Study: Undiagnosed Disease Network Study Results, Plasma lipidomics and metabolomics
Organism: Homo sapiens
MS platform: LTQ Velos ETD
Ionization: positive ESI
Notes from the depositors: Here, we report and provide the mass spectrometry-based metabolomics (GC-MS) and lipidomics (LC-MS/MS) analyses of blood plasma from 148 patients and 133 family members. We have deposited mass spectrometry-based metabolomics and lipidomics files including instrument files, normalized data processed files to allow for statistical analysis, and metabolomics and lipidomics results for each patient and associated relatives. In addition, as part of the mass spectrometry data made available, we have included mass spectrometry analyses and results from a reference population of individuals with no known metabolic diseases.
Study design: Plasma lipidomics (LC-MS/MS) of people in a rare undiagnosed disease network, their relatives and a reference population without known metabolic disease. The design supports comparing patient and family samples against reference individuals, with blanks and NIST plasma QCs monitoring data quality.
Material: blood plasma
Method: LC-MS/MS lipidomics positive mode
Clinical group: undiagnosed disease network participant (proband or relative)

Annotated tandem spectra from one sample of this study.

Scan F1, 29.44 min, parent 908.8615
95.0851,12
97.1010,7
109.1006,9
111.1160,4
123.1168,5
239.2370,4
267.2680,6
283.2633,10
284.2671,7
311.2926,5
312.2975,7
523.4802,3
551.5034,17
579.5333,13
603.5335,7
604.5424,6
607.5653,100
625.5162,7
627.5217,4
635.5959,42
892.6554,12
Level 3: TG 54:0 | C57H110O6 | [M+NH4]+.
Peaks:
  635.5959 C41H79O4+
  607.5653 C39H75O4+
  579.5333 C37H71O4+
  551.5034 C35H67O4+
  311.2926 C20H39O2+
  283.2633 C18H35O2+
  267.2680 C18H35O+
  123.1168 C9H15+
  111.1160 C8H15+
  109.1006 C8H13+
  97.1010 C7H13+
  95.0851 C7H11+

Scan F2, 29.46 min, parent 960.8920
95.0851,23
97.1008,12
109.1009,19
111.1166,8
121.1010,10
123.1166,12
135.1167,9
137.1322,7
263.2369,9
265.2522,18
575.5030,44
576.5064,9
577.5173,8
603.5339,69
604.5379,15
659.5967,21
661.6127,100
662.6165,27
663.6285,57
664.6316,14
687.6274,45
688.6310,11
Lipid: TG 58:2 (C61H114O6, [M+NH4]+).
Peaks:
  687.6274 C45H83O4+
  663.6285 C43H83O4+
  661.6127 C43H81O4+
  659.5967 C43H79O4+
  603.5339 C39H71O4+
  577.5173 C37H69O4+
  575.5030 C37H67O4+
  265.2522 C18H33O+
  263.2369 C18H31O+
  137.1322 C10H17+
  135.1167 C10H15+
  123.1166 C9H15+
  121.1010 C9H13+
  111.1166 C8H15+
  109.1009 C8H13+
  97.1008 C7H13+
  95.0851 C7H11+

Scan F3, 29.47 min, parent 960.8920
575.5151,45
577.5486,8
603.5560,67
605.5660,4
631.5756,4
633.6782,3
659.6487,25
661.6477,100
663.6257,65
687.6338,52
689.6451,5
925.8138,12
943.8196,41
The ion is C61H118NO6+. Confidence 0.95.
Peaks:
  689.6451 C45H85O4+
  663.6257 C43H83O4+
  661.6477 C44H85O3+
  603.5560 C36H75O6+

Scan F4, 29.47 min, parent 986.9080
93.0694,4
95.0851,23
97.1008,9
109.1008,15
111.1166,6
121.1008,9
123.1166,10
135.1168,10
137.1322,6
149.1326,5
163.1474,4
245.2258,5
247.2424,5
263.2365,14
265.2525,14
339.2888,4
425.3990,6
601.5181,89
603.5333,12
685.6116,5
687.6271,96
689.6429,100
Level 3: TG 60:3 | C63H116O6 | [M+NH4]+.
Peaks:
  689.6429 C45H85O4+
  687.6271 C45H83O4+
  685.6116 C45H81O4+
  603.5333 C39H71O4+
  601.5181 C39H69O4+
  425.3990 C27H53O3+
  265.2525 C18H33O+
  263.2365 C18H31O+
  247.2424 C18H31+
  245.2258 C18H29+
  163.1474 C12H19+
  149.1326 C11H17+
  137.1322 C10H17+
  135.1168 C10H15+
  123.1166 C9H15+
  121.1008 C9H13+
  111.1166 C8H15+
  109.1008 C8H13+
  97.1008 C7H13+
  95.0851 C7H11+

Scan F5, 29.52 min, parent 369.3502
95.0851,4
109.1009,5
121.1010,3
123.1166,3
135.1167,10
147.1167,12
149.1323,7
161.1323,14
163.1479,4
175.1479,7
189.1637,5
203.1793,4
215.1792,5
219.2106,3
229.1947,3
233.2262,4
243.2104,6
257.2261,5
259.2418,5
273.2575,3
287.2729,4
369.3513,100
The ion is C27H45+. Confidence 1.00.
Peaks:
  369.3513 C27H45+ (precursor)
  287.2729 C21H35+ loss of C6H10
  273.2575 C20H33+ loss of C7H12
  259.2418 C19H31+
  257.2261 C19H29+
  243.2104 C18H27+
  233.2262 C17H29+
  229.1947 C17H25+
  219.2106 C16H27+
  215.1792 C16H23+
  203.1793 C15H23+
  189.1637 C14H21+
  175.1479 C13H19+
  163.1479 C12H19+
  161.1323 C12H17+
  149.1323 C11H17+
  147.1167 C11H15+
  135.1167 C10H15+
  123.1166 C9H15+
  121.1010 C9H13+
  109.1009 C8H13+
  95.0851 C7H11+

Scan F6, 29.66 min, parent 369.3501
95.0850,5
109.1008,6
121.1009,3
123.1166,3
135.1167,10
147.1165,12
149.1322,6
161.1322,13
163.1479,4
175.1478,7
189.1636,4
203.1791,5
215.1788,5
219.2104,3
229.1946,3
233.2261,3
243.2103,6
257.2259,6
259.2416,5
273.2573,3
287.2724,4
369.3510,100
The ion is C27H45+. Confidence 1.00.
Peaks:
  369.3510 C27H45+ (precursor)
  287.2724 C21H35+ loss of C6H10
  273.2573 C20H33+ loss of C7H12
  259.2416 C19H31+
  257.2259 C19H29+
  243.2103 C18H27+
  233.2261 C17H29+
  229.1946 C17H25+
  219.2104 C16H27+
  215.1788 C16H23+
  203.1791 C15H23+
  189.1636 C14H21+
  175.1478 C13H19+
  163.1479 C12H19+
  161.1322 C12H17+
  149.1322 C11H17+
  147.1165 C11H15+
  135.1167 C10H15+
  123.1166 C9H15+
  121.1009 C9H13+
  109.1008 C8H13+
  95.0850 C7H11+

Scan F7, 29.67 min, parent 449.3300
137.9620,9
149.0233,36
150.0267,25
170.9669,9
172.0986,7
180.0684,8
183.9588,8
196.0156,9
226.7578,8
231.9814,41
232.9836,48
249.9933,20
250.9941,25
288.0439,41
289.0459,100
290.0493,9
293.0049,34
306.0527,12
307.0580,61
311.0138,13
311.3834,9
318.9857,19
Not annotated.

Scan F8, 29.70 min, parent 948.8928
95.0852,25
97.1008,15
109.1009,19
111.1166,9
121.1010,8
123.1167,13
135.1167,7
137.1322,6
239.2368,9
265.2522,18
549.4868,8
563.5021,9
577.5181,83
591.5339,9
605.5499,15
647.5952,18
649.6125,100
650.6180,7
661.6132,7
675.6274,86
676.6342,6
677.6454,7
triacylglycerol; TG 57:1; C60H114O6; [M+NH4]+.
Peaks:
  677.6454 C44H85O4+
  675.6274 C44H83O4+
  661.6132 C43H81O4+
  649.6125 C42H81O4+
  647.5952 C42H79O4+
  605.5499 C39H73O4+
  591.5339 C38H71O4+
  577.5181 C37H69O4+
  563.5021 C36H67O4+
  549.4868 C35H65O4+
  265.2522 C18H33O+
  239.2368 C16H31O+
  137.1322 C10H17+
  135.1167 C10H15+
  123.1167 C9H15+
  121.1010 C9H13+
  111.1166 C8H15+
  109.1009 C8H13+
  97.1008 C7H13+
  95.0852 C7H11+

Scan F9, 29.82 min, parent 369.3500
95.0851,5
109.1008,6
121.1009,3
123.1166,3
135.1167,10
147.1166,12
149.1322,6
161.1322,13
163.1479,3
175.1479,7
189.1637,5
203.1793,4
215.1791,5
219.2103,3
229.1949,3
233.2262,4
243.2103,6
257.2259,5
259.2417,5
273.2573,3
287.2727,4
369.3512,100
The ion is C27H45+. Confidence 1.00.
Peaks:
  369.3512 C27H45+ (precursor)
  287.2727 C21H35+ loss of C6H10
  273.2573 C20H33+ loss of C7H12
  259.2417 C19H31+
  257.2259 C19H29+
  243.2103 C18H27+
  233.2262 C17H29+
  229.1949 C17H25+
  219.2103 C16H27+
  215.1791 C16H23+
  203.1793 C15H23+
  189.1637 C14H21+
  175.1479 C13H19+
  163.1479 C12H19+
  161.1322 C12H17+
  149.1322 C11H17+
  147.1166 C11H15+
  135.1167 C10H15+
  123.1166 C9H15+
  121.1009 C9H13+
  109.1008 C8H13+
  95.0851 C7H11+

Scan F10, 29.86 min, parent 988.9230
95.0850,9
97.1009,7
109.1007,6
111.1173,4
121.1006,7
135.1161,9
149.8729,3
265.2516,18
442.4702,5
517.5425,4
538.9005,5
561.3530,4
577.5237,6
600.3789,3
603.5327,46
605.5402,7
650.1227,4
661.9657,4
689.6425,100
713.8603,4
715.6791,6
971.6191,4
triacylglycerol; TG 60:2; C63H118O6; [M+NH4]+. Only the total of carbons and double bonds is known.
Peaks:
  715.6791 C44H91O6+
  689.6425 C45H85O4+
  603.5327 C39H71O4+
  265.2516 C18H33O+
  135.1161 C10H15+
  121.1006 C9H13+
  111.1173 C8H15+
  109.1007 C8H13+
  97.1009 C7H13+
  95.0850 C7H11+

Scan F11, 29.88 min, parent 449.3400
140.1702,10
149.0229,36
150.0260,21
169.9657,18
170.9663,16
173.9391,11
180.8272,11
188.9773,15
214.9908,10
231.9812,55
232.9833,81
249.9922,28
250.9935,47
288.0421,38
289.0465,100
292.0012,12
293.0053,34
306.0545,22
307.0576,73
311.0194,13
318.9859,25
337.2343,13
No annotation.

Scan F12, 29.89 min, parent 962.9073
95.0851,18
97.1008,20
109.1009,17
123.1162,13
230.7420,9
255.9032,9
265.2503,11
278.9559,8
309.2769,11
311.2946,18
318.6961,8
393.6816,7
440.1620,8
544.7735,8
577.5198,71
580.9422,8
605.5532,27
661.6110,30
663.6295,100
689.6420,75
triacylglycerol; TG 58:1; C61H116O6; [M+NH4]+.
Peaks:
  689.6420 C45H85O4+
  663.6295 C43H83O4+
  661.6110 C43H81O4+
  577.5198 C37H69O4+
  311.2946 C20H39O2+
  309.2769 C20H37O2+
  123.1162 C9H15+
  109.1009 C8H13+
  97.1008 C7H13+
  95.0851 C7H11+

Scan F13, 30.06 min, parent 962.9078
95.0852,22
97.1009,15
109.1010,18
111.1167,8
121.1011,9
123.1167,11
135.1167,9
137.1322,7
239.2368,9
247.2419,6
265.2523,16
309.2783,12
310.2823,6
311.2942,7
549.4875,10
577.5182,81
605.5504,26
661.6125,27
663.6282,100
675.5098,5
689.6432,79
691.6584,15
triacylglycerol; TG 58:1; C61H116O6; [M+NH4]+.
Peaks:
  691.6584 C45H87O4+
  689.6432 C45H85O4+
  663.6282 C43H83O4+
  661.6125 C43H81O4+
  605.5504 C39H73O4+
  577.5182 C37H69O4+
  549.4875 C35H65O4+
  311.2942 C20H39O2+
  309.2783 C20H37O2+
  265.2523 C18H33O+
  247.2419 C18H31+
  239.2368 C16H31O+
  137.1322 C10H17+
  135.1167 C10H15+
  123.1167 C9H15+
  121.1011 C9H13+
  111.1167 C8H15+
  109.1010 C8H13+
  97.1009 C7H13+
  95.0852 C7H11+

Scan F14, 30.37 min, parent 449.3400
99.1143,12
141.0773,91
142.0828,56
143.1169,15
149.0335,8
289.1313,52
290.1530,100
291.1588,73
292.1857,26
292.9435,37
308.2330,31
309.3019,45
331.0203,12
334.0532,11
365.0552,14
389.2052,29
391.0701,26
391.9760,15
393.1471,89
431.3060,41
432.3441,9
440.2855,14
Not annotated.

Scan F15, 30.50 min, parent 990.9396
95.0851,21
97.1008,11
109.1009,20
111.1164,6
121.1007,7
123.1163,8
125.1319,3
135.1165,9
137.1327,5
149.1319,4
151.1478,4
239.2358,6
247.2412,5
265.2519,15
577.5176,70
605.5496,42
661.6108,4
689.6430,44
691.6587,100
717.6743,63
Level 3: TG 60:1 | C63H120O6 | [M+NH4]+.
Peaks:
  717.6743 C47H89O4+
  691.6587 C45H87O4+
  689.6430 C45H85O4+
  605.5496 C39H73O4+
  577.5176 C37H69O4+
  265.2519 C18H33O+
  247.2412 C18H31+
  239.2358 C16H31O+
  149.1319 C11H17+
  137.1327 C10H17+
  135.1165 C10H15+
  123.1163 C9H15+
  121.1007 C9H13+
  111.1164 C8H15+
  109.1009 C8H13+
  97.1008 C7H13+
  95.0851 C7H11+
